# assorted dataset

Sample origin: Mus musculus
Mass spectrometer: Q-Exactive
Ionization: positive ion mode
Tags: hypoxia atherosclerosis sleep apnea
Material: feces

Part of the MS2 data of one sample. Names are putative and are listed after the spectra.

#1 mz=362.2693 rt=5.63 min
strong (>30%): 67.0546 [C5H7+] 81.0701 [C6H9+] 93.0700 [C7H9+] 94.0653 [C6H8N+] 126.1282 [C8H16N+] 362.2694 [C22H36NO3+ (precursor)]
medium (5-30%): 70.0655 [C4H8N+] 79.0545 [C6H7+] 91.0543 [C7H7+] 119.0859 [C9H11+]
#2 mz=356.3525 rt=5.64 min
strong (>30%): 67.0546 [C5H7+] 72.0447 [C3H6NO+] 72.0811 [C4H10N+] 81.0701 [C6H9+] 83.0857 [C6H11+] 86.0966 [C5H12N+] 93.0700 [C7H9+] 95.0857 [C7H11+] 105.0702 [C8H9+] 338.3421 [C22H44NO+]
#3 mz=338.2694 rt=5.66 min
strong (>30%): 70.0655 [C4H8N+] 126.1282 [C8H16N+] 166.1594 [C11H20N+] 198.1497 [C11H20NO2+] 238.1805 [C14H24NO2+] 338.2694 [C20H36NO3+ (precursor)]
medium (5-30%): 58.0293 [C2H4NO+] 67.0546 [C5H7+] 81.0701 [C6H9+] 93.0701 [C7H9+]

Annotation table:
1 (362.2693): The ion is C22H36NO3+.
2 (356.3525): C22H46NO2+; most likely C22H45NO2 as [M+H]+. No structure assigned.
3 (338.2694): The ion is C20H36NO3+.
